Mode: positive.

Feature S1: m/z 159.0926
[95.0147,1];[115.0556,6] = C9H7+ loss of CH4N2;[116.0599,2];[117.0577,11] = C8H7N+•
[118.0633,3];[130.0656,15] = C9H8N+ loss of CH3N;[132.0805,28] = C9H10N+ loss of HCN;[133.0830,3]
[140.0473,2];[141.0905,1];[142.0649,6] = C10H8N+ loss of NH3;[143.0709,2]
[146.0609,1];[159.0919,100] = C10H11N2+ precursor
What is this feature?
Ion C10H11N2+, likely [M+H]+ of C10H10N2; structure open. Class: Indoles and derivatives. (p = 0.92). Elutes at 66 s.
Possible structures for C10H10N2 [M+H]+ (probability): 1,2,3,4-tetrahydropyrrolo[2,3-b]indole, c1ccc2c3c([nH]c2c1)NCC3, p=39%; 3-(aziridin-2-yl)-1H-indole, c1ccc2c(C3CN3)c[nH]c2c1, p=10%; 2-(1H-indol-3-yl)ethanimine, N=CCc1c[nH]c2ccccc12, p=6%; other, p=45%

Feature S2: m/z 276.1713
[84.0808,27] = C5H10N+;[86.0972,22] = C5H12N+;[91.0546,38] = C7H7+;[110.0717,14] = C5H8N3+
[116.0697,12];[120.0811,54] = C8H10N+;[127.0883,9];[130.0647,12] = C9H8N+
[156.0737,10];[175.0865,32] = C10H11N2O+;[175.1191,12];[259.1450,100] = C15H19N2O2+ loss of NH3
[260.1458,10];[276.1732,69] = C15H22N3O2+ precursor
What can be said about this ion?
The ion is C15H22N3O2+. Class: Carboxylic acids and derivatives. (p = 1.00). Elutes at 67 s.
Possible structures for C15H21N3O2 [M+H]+ (probability): 3-(4-aminobutyl)-6-benzylpiperazine-2,5-dione, NCCCCC1NC(=O)C(Cc2ccccc2)NC1=O, p=41%; other, p=59%

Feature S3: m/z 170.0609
[81.0694,3];[83.0862,3];[84.9590,5];[86.0997,3]
[109.0638,6];[111.0436,7];[115.0542,17] = C9H7+ loss of C2HNO;[124.9781,3]
[127.0621,3];[128.9497,3];[130.0062,6];[138.0783,4]
[142.0656,36] = C10H8N+ loss of CO;[170.0608,100] = C11H8NO+ precursor
What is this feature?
Ion C11H8NO+, likely [M+H]+ of C11H7NO; structure open. (p = 0.90). Elutes at 69 s.
Possible structures (probability): Indoleacrylic acid, O=C(O)C=Cc1c[nH]c2ccccc12 as [M+H-H2O]+, p=7%; 5-ethynyl-1H-indole-3-carbaldehyde, C#Cc1ccc2[nH]cc(C=O)c2c1 as [M+H]+, p=4%; other, p=89%

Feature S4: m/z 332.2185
[84.0821,23] = C5H10N+;[86.0960,77] = C5H12N+;[110.0707,13];[116.0729,14]
[118.0655,30] = C8H8N+;[130.0657,15] = C9H8N+;[136.0731,12] = C3H10N3O3+;[146.0584,12]
[185.1658,100] = C10H21N2O+;[188.0690,19];[199.1821,46] = C11H23N2O+;[213.1604,34] = C11H21N2O2+
[227.1743,15];[330.2130,22]
What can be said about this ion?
Ion C15H30N3O5+, likely [M+H]+ of C15H29N3O5; structure open. (p = 0.95). Elutes at 69 s.

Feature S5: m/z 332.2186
[84.0798,23];[86.0969,100] = C5H12N+;[110.0739,15];[129.1002,18]
[146.0597,14] = C9H8NO+;[185.1647,51] = C10H21N2O+;[186.1700,13];[188.0711,54]
[199.1816,24] = C11H23N2O+;[207.0327,11];[213.1618,50] = C11H21N2O2+;[225.0433,12]
[227.1752,14] = C12H23N2O2+;[330.2086,19]
Best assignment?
Ion C15H30N3O5+, likely [M+H]+ of C15H29N3O5; structure open. (p = 0.96). Elutes at 70 s.

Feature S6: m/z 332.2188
[84.0818,24] = C5H10N+;[86.0965,100] = C5H12N+;[110.0735,12];[120.0656,15] = C4H10NO3+
[129.1026,14] = C6H13N2O+;[146.0609,35] = C9H8NO+;[147.0606,13];[185.1662,100] = C10H21N2O+
[188.0694,29];[199.1842,19];[205.0956,19];[213.1593,26] = C11H21N2O2+
[314.2083,21] = C15H28N3O4+ loss of H2O;[330.2162,12]
What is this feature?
Ion C15H30N3O5+, likely [M+H]+ of C15H29N3O5; structure open. (p = 0.96). Elutes at 71 s.

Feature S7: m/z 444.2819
[84.0803,9] = C5H10N+;[86.0981,9];[110.0699,12];[129.1033,15] = C6H13N2O+
[144.0812,10] = C10H10N+;[146.0601,9] = C9H8NO+;[188.0713,26] = C11H10NO2+;[205.0975,20] = C11H13N2O2+
[229.1556,50] = C11H21N2O3+;[244.1296,24] = C10H18N3O4+;[316.1887,13] = C14H26N3O5+;[442.2418,15]
[442.2755,17];[444.2852,100] = C20H38N5O6+ precursor
Which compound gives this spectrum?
Ion C20H38N5O6+, likely [M+H]+ of C20H37N5O6; structure open. (p = 0.96). Elutes at 73 s.

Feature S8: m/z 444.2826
[84.0808,25] = C5H10N+;[86.0967,20] = C5H12N+;[118.0647,12] = C8H8N+;[129.1029,33] = C6H13N2O+
[146.0617,16];[159.0945,9];[188.0708,35] = C11H10NO2+;[205.0997,23]
[229.1549,100] = C11H21N2O3+;[244.1283,9];[316.1879,15] = C14H26N3O5+;[442.2422,22]
[442.2656,25];[444.2836,63] = C20H38N5O6+ precursor
Annotation?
Ion C20H38N5O6+, likely [M+H]+ of C20H37N5O6; structure open. (p = 0.93). Elutes at 75 s.

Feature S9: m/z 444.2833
[84.0807,24] = C5H10N+;[86.0957,20];[110.0714,10] = C5H8N3+;[118.0668,12]
[129.1031,47] = C6H13N2O+;[146.0611,12] = C9H8NO+;[188.0705,57] = C11H10NO2+;[205.0979,23] = C11H13N2O2+
[220.0931,13] = C7H14N3O5+;[229.1575,59] = C14H19N3+•;[230.1554,12] = C15H20NO+;[316.1903,13]
[442.2414,27];[444.2818,100] = C20H38N5O6+ precursor
Annotation?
Ion C20H38N5O6+, likely [M+H]+ of C20H37N5O6; structure open. (p = 0.93). Elutes at 76 s.

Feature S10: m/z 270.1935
[84.0815,3] = C5H10N+;[85.0390,2];[86.0966,7] = C5H12N+;[98.0605,7] = C5H8NO+
[129.1034,3] = C6H13N2O+;[138.1277,3] = C9H16N+;[141.1043,3];[157.1101,2]
[183.1502,20] = C10H19N2O+ loss of C2H5N3O;[184.1516,2];[211.1452,29] = C11H19N2O2+ loss of CH5N3;[212.1491,4]
[253.1672,4] = C12H21N4O2+ loss of NH3;[270.1936,100] = C12H24N5O2+ precursor
Which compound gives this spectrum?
Ion C12H24N5O2+, likely [M+H]+ of C12H23N5O2; structure open. Class: Carboxylic acids and derivatives. (p = 0.95). Elutes at 80 s.
Possible structures for C12H23N5O2 [M+H]+ (probability): cyclo(L-Leu-Arg), CC(C)CC1NC(=O)C(CCCNC(=N)N)NC1=O, p=44%; CCC(C)C1NC(=O)C(CCCNC(=N)N)NC1=O (in silico), p=7%; other, p=49%

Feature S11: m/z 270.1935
[84.0822,2];[86.0969,4] = C5H12N+;[98.0607,5] = C5H8NO+;[113.1072,2] = C6H13N2+
[129.1012,2];[138.1256,3];[141.1021,4] = C7H13N2O+;[166.1231,4] = C10H16NO+
[183.1499,17] = C10H19N2O+ loss of C2H5N3O;[184.1542,2];[211.1450,33] = C11H19N2O2+ loss of CH5N3;[212.1478,6]
[253.1669,4] = C12H21N4O2+ loss of NH3;[270.1933,100] = C12H24N5O2+ precursor
Which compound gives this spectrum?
Ion C12H24N5O2+, likely [M+H]+ of C12H23N5O2; structure open. Class: Carboxylic acids and derivatives. (p = 0.95). Elutes at 81 s.
Possible structures for C12H23N5O2 [M+H]+ (probability): cyclo(L-Leu-Arg), CC(C)CC1NC(=O)C(CCCNC(=N)N)NC1=O, p=44%; CCC(C)C1NC(=O)C(CCCNC(=N)N)NC1=O (in silico), p=7%; other, p=49%

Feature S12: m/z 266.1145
[84.0816,8] = C5H10N+;[86.0963,10] = C5H12N+;[95.0602,9] = C5H7N2+;[120.0811,7] = C8H10N+
[129.1011,7];[188.0727,11];[190.0972,12] = C10H12N3O+ loss of C2H4O3;[202.0988,30] = C11H12N3O+ loss of CH2O2 + H2O
[203.1032,9];[205.0989,8] = C11H13N2O2+ loss of CH3NO2;[220.1084,13] = C11H14N3O2+ loss of CH2O2;[236.1029,15] = C11H14N3O3+ loss of CH2O
[248.1042,55] = C12H14N3O3+ loss of H2O;[266.1148,100] = C12H16N3O4+ precursor
What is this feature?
Ion C12H16N3O4+, likely [M+H]+ of C12H15N3O4; structure open. (p = 0.87). Elutes at 83 s.

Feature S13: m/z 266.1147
[84.0813,6] = C5H10N+;[86.0966,14] = C5H12N+;[120.0809,6] = C8H10N+;[129.1021,9] = C6H13N2O+
[177.0912,6] = C11H13O2+ loss of CH3N3O2;[188.0706,8] = C11H10NO2+ loss of CH6N2O2;[190.1008,8];[202.0978,51] = C11H12N3O+ loss of CH2O2 + H2O
[205.0962,5];[220.1105,8];[236.1035,17] = C11H14N3O3+ loss of CH2O;[248.1034,53] = C12H14N3O3+ loss of H2O
[249.1052,8];[266.1142,100] = C12H16N3O4+ precursor
What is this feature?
Ion C12H16N3O4+, likely [M+H]+ of C12H15N3O4; structure open. (p = 0.86). Elutes at 84 s.

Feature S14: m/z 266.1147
[84.0809,13] = C5H10N+;[86.0971,12] = C5H12N+;[120.0834,5];[124.0407,6] = C6H6NO2+
[164.0821,6] = C8H10N3O+;[176.0816,6] = C9H10N3O+ loss of C3H6O3;[188.0704,9] = C11H10NO2+ loss of CH6N2O2;[190.0961,11]
[202.0984,48] = C11H12N3O+ loss of CH2O2 + H2O;[220.1084,16] = C11H14N3O2+ loss of CH2O2;[236.1037,14] = C11H14N3O3+ loss of CH2O;[248.1050,61] = C12H14N3O3+ loss of H2O
[249.1092,7];[266.1149,100] = C12H16N3O4+ precursor
Which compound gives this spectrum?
Ion C12H16N3O4+, likely [M+H]+ of C12H15N3O4; structure open. (p = 0.86). Elutes at 84 s.

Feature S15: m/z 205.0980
[84.0813,3];[115.0525,4];[118.0650,10] = C8H8N+ loss of C3H5NO2;[120.0822,7]
[129.1037,3];[132.0822,2] = C9H10N+ loss of C2H3NO2;[144.0798,7];[146.0606,24] = C9H8NO+ loss of C2H5NO
[147.1121,5];[159.0930,8] = C10H11N2+ loss of CH2O2;[170.0640,3];[188.0719,100] = C11H10NO2+ loss of NH3
[189.0751,16];[205.0947,5]
What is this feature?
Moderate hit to Tryptophan, NC(Cc1c[nH]c2ccccc12)C(=O)O; C11H12N2O2 as [M+H]+. The formula is firmer than the structure. Alternative with the same formula: O=C(O)CNCc1c[nH]c2ccccc12. Elutes at 92 s.

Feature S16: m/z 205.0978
[109.0646,3];[118.0650,11] = C8H8N+ loss of C3H5NO2;[120.0791,5];[129.1013,3]
[132.0823,5] = C9H10N+ loss of C2H3NO2;[144.0815,8] = C10H10N+ loss of CH3NO2;[146.0604,16] = C9H8NO+ loss of C2H5NO;[159.0932,10] = C10H11N2+ loss of CH2O2
[170.0575,4];[188.0711,100] = C11H10NO2+ loss of NH3;[189.0747,17]
What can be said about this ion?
Tentative: Tryptophan (C11H12N2O2, [M+H]+), NC(Cc1c[nH]c2ccccc12)C(=O)O, or a close isomer. The spectrum does not separate it from O=C(O)CNCc1c[nH]c2ccccc12. Elutes at 93 s.

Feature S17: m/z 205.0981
[84.0805,6];[118.0670,7];[120.0662,6];[120.0809,10]
[132.0808,5] = C9H10N+ loss of C2H3NO2;[142.0658,4];[143.0736,5];[146.0598,15] = C9H8NO+ loss of C2H5NO
[147.0626,4];[159.0902,5];[170.0609,5] = C11H8NO+ loss of H2O + NH3;[188.0715,100] = C11H10NO2+ loss of NH3
[189.0739,17];[205.0963,14] = C11H13N2O2+ precursor
Which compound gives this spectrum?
Level 3: C11H12N2O2 | [M+H]+ | Tryptophan or isomer | NC(Cc1c[nH]c2ccccc12)C(=O)O Alternative with the same formula: O=C(O)CNCc1c[nH]c2ccccc12. Belongs to Organoheterocyclic compounds / Indoles and derivatives. Elutes at 95 s.

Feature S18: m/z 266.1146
[84.0822,2];[95.0607,3] = C5H7N2+;[106.0290,3] = C6H4NO+;[176.0827,3] = C9H10N3O+ loss of C3H6O3
[177.0900,3];[190.0989,9] = C10H12N3O+ loss of C2H4O3;[192.1140,4] = C10H14N3O+ loss of C2H2O3;[202.0979,37] = C11H12N3O+ loss of CH2O2 + H2O
[203.0993,4];[220.1106,9];[236.1034,15] = C11H14N3O3+ loss of CH2O;[248.1039,56] = C12H14N3O3+ loss of H2O
[249.1081,8];[266.1149,100] = C12H16N3O4+ precursor
What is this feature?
Ion C12H16N3O4+, likely [M+H]+ of C12H15N3O4; structure open. (p = 0.89). Elutes at 101 s.

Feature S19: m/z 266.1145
[84.0805,3] = C5H10N+;[86.0976,4] = C5H12N+;[95.0607,5] = C5H7N2+;[106.0301,4] = C6H4NO+
[135.0558,2] = C7H7N2O+;[177.0901,4];[190.0977,9] = C10H12N3O+ loss of C2H4O3;[202.0983,42] = C11H12N3O+ loss of CH2O2 + H2O
[203.1023,6];[220.1088,12] = C11H14N3O2+ loss of CH2O2;[236.1047,16] = C11H14N3O3+ loss of CH2O;[248.1043,54] = C12H14N3O3+ loss of H2O
[249.1078,9];[266.1151,100] = C12H16N3O4+ precursor
Best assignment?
Ion C12H16N3O4+, likely [M+H]+ of C12H15N3O4; structure open. (p = 0.89). Elutes at 103 s.

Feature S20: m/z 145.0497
[81.0328,33] = C5H5O+ loss of CH2O2 + H2O;[84.9605,54];[85.0295,100] = C4H5O2+ loss of C2H4O2;[97.0285,66] = C5H5O2+ loss of CH4O2
[99.0453,46] = C5H7O2+ loss of CH2O2;[101.9924,16];[108.0572,21];[109.0281,36] = C6H5O2+ loss of 2 H2O
[114.9610,14];[117.0551,32] = C5H9O3+ loss of CO;[118.0654,19];[125.9944,15]
[127.0405,51];[145.0494,66] = C6H9O4+ precursor
Best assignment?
The ion is C6H9O4+. (p = 1.00). Elutes at 107 s.

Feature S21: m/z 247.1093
[84.0805,14] = C5H10N+;[120.0788,11];[128.0628,22] = C10H8+•;[129.0700,14] = C10H9+
[144.0817,17] = C10H10N+;[146.0607,11] = C9H8NO+;[156.0818,100] = C11H10N+ loss of C2H5NO3;[174.0928,25] = C11H12NO+ loss of C2H3NO2
[175.0901,9];[188.0694,25];[229.0973,9] = C13H13N2O2+ loss of H2O;[230.0795,52]
[231.0822,13];[247.1123,46]
Which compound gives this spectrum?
Ion C13H15N2O3+, likely [M+H]+ of C13H14N2O3; structure open. (p = 0.92). Elutes at 113 s.
Possible structures for C13H14N2O3 [M+H]+ (probability): O=C(O)C1Cc2c([nH]c3ccccc23)C(CO)N1, p=50%; O=C(O)C1Cc2c([nH]c3ccccc23)CN1CO, p=4%; N-Acetyltryptophan, CC(=O)NC(Cc1c[nH]c2ccccc12)C(=O)O, p=3%; other, p=43%

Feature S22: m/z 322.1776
[84.0813,14] = C5H10N+;[86.0966,18] = C5H12N+;[112.0857,7];[116.0717,8] = C5H10NO2+
[120.0813,100] = C8H10N+;[121.0832,9];[129.1026,21] = C6H13N2O+;[159.0283,10]
[166.0890,7];[173.1300,8] = C8H17N2O2+;[175.1121,12] = C12H15O+;[219.1496,71] = C13H19N2O+
[247.1466,18] = C14H19N2O2+ loss of C2H5NO2;[293.0891,8]
What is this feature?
Ion C16H24N3O4+, likely [M+H]+ of C16H23N3O4; structure open. (p = 0.96). Elutes at 123 s.
Possible structures for C16H23N3O4 [M+H]+ (probability): Phe-Val-Gly, CC(C)C(NC(=O)C(N)Cc1ccccc1)C(=O)NCC(=O)O, p=17%; Val-Phe-Gly, CC(C)C(N)C(=O)NC(Cc1ccccc1)C(=O)NCC(=O)O, p=8%; Phe-Gly-Val, CC(C)C(NC(=O)CNC(=O)C(N)Cc1ccccc1)C(=O)O, p=4%; other, p=71%

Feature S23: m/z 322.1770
[84.0804,23] = C5H10N+;[86.0970,19] = C5H12N+;[110.0723,15] = C5H8N3+;[120.0810,100] = C8H10N+
[121.0845,14];[129.1023,16] = C6H13N2O+;[130.0522,7];[156.0809,8] = C11H10N+
[175.1086,9] = C7H15N2O3+;[212.1053,7];[219.1501,47] = C13H19N2O+;[220.1501,6]
[223.1062,6];[247.1451,16] = C14H19N2O2+ loss of C2H5NO2
Which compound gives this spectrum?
Ion C16H24N3O4+, likely [M+H]+ of C16H23N3O4; structure open. (p = 0.96). Elutes at 124 s.
Possible structures for C16H23N3O4 [M+H]+ (probability): Phe-Val-Gly, CC(C)C(NC(=O)C(N)Cc1ccccc1)C(=O)NCC(=O)O, p=17%; Val-Phe-Gly, CC(C)C(N)C(=O)NC(Cc1ccccc1)C(=O)NCC(=O)O, p=8%; Phe-Gly-Val, CC(C)C(NC(=O)CNC(=O)C(N)Cc1ccccc1)C(=O)O, p=4%; other, p=71%

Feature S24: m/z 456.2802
[84.0830,5];[86.0966,28] = C5H12N+;[110.0725,5] = C5H8N3+;[129.1017,9]
[130.0490,14];[147.0776,18] = C5H11N2O3+;[164.1077,7] = C10H14NO+;[175.1234,6] = C11H15N2+
[229.1531,7];[244.1298,100] = C10H18N3O4+;[245.1334,13];[343.1928,5]
[373.1801,5];[421.1967,12]
Identity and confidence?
Ion C21H38N5O6+, likely [M+H]+ of C21H37N5O6; structure open. (p = 0.95). Elutes at 125 s.

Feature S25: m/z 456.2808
[84.0808,4];[86.0961,14] = C5H12N+;[110.0715,4] = C5H8N3+;[115.0883,2]
[129.1022,6] = C6H13N2O+;[130.0498,3];[147.0770,9] = C5H11N2O3+;[229.1584,2]
[244.1303,100] = C10H18N3O4+;[245.1325,10];[370.6866,2];[373.1811,3]
[421.1980,4];[454.2615,4]
Identity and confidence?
Ion C21H38N5O6+, likely [M+H]+ of C21H37N5O6; structure open. (p = 0.96). Elutes at 127 s.

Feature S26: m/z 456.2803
[84.0443,2];[84.0811,4] = C5H10N+;[86.0966,8] = C5H12N+;[110.0722,3]
[129.1026,5] = C6H13N2O+;[130.0498,6] = C5H8NO3+;[147.0780,11] = C5H11N2O3+;[185.1646,3]
[213.1595,3];[229.1559,3];[244.1307,100] = C10H18N3O4+;[245.1318,10]
[373.1747,3]
Annotation?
The ion is C21H38N5O6+. (p = 0.99). Elutes at 128 s.

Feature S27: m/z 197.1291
[83.0600,9] = C4H7N2+;[84.0813,65] = C5H10N+;[98.0584,13];[101.0925,7]
[103.0552,14] = C8H7+ loss of C2H10N2O2;[120.0812,100] = C8H10N+ loss of C2H7NO2;[121.0816,8];[129.1035,100] = C6H13N2O+ loss of C4H4O
[131.0481,10];[139.1130,6] = C9H15O+ loss of CH2N2O;[166.0922,16];[168.1022,7] = C9H14NO2+ loss of CH3N
[180.0699,6];[197.1304,79] = C10H17N2O2+ precursor
What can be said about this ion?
The ion is C10H17N2O2+. (p = 0.92). Elutes at 129 s.
Possible structures for C10H16N2O2 [M+H]+ (probability): N-(2-oxoazepan-3-yl)but-2-enamide, CC=CC(=O)NC1CCCCNC1=O, p=15%; other, p=85%

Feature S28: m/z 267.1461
[84.0812,50] = C5H10N+;[86.0973,48] = C5H12N+;[94.0655,22] = C6H8N+;[110.0702,34]
[120.0806,37] = C8H10N+;[129.1021,25] = C6H13N2O+;[134.0970,23] = C9H12N+;[136.0769,20] = C8H10NO+
[136.1133,52] = C9H14N+;[175.1198,20] = C6H15N4O2+ loss of C6H4O;[180.1023,17] = C10H14NO2+ loss of C2H5N3O;[195.1604,30] = C10H19N4+ loss of C2O3
[239.1501,19] = C11H19N4O2+ loss of CO;[267.1469,100] = C12H19N4O3+ precursor
Best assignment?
Ion formula probably C12H19N4O3+. (p = 0.76). Elutes at 134 s.

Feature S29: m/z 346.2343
[84.0452,7] = C4H6NO+;[84.0808,31] = C5H10N+;[86.0967,100] = C5H12N+;[87.0983,5]
[110.0719,19] = C5H8N3+;[120.0806,15] = C8H10N+;[129.1023,27] = C6H13N2O+;[136.0762,6] = C8H10NO+
[143.1185,7] = C7H15N2O+;[156.0769,7] = C6H10N3O2+;[199.1443,5] = C10H19N2O2+;[199.1815,51] = C11H23N2O+
[227.1777,25] = C12H23N2O2+;[253.1308,5]
Which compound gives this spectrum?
Ion C16H32N3O5+, likely [M+H]+ of C16H31N3O5; structure open. Class: Polypeptides. (p = 0.99). Elutes at 140 s.

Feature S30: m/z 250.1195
[84.0815,17] = C5H10N+;[86.0967,35] = C5H12N+;[95.0602,7] = C5H7N2+;[110.0703,3]
[120.0816,8] = C8H10N+;[121.0764,4] = C7H9N2+;[129.1028,8] = C6H13N2O+;[130.0651,3]
[132.1044,4];[156.0776,3];[176.1188,9] = C10H14N3+ loss of C2H2O3;[204.1145,91] = C11H14N3O+ loss of CH2O2
[205.1157,11];[250.1200,100] = C12H16N3O3+ precursor
Best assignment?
Ion formula probably C12H16N3O3+. (p = 0.85). Elutes at 148 s.

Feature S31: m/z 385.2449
[84.0805,27] = C5H10N+;[86.0965,56] = C5H12N+;[110.0718,26] = C5H8N3+;[120.0811,50] = C8H10N+
[127.0870,74] = C6H11N2O+;[129.1025,24] = C6H13N2O+;[136.0755,16] = C8H10NO+;[155.0823,100] = C7H11N2O2+
[177.1035,15] = C10H13N2O+;[229.1558,58] = C11H21N2O3+;[240.1712,24] = C12H22N3O2+;[268.1679,44]
[286.1765,14] = C13H24N3O4+ loss of C5H9NO;[385.2458,30] = C18H33N4O5+ precursor
What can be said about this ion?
Ion C18H33N4O5+, likely [M+H]+ of C18H32N4O5; structure open. Class: Polypeptides. (p = 0.96). Elutes at 149 s.

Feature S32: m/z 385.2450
[84.0805,11] = C5H10N+;[86.0968,37] = C5H12N+;[120.0809,15] = C8H10N+;[127.0872,39] = C6H11N2O+
[129.1027,13] = C6H13N2O+;[155.0823,76] = C7H11N2O2+;[201.1237,8] = C9H17N2O3+;[215.1401,44] = C10H19N2O3+
[229.1561,100] = C11H21N2O3+;[230.1586,12];[240.1711,16] = C12H22N3O2+;[268.1666,30] = C13H22N3O3+
[286.1784,25] = C13H24N3O4+ loss of C5H9NO;[385.2458,21] = C18H33N4O5+ precursor
Annotation?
Ion C18H33N4O5+, likely [M+H]+ of C18H32N4O5; structure open. Class: Polypeptides. (p = 0.95). Elutes at 150 s.
Possible structures for C18H32N4O5 [M+H]+ (probability): CCC(C)C(NC(=O)C1CCCN1C(=O)CNC(=O)C(N)C(C)C)C(=O)O (in silico), p=12%; CC(C)CC(NC(=O)C1CCCN1C(=O)CNC(=O)C(N)C(C)C)C(=O)O (in silico), p=7%; other, p=81%

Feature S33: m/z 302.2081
[84.0805,17] = C5H10N+;[86.0966,100] = C5H12N+;[110.0724,7] = C5H8N3+;[120.0815,12] = C8H10N+
[132.1029,19] = C6H14NO2+;[142.1242,10] = C8H16NO+;[143.1187,86] = C7H15N2O+;[144.1213,9]
[159.0908,4];[166.0883,5];[167.0605,4];[171.1143,25] = C8H15N2O2+
[189.1250,5] = C8H17N2O3+;[283.1064,8]
Identity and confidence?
Ion C14H28N3O4+, likely [M+H]+ of C14H27N3O4; structure open. (p = 0.94). Elutes at 154 s.

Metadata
Organism or sample type: Eggerthella lenta
Mass spectrometer: maXis
Preparation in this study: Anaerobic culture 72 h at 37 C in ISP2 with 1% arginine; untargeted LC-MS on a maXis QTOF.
Method: maXis
Time: 72 h
Strain: AN51LG
Setting: anaerobic, 37 C
Medium: ISP2 with 1% arginine
Dataset: UCSF E lenta cultures of 30 isolates
Tags: culture
Accession: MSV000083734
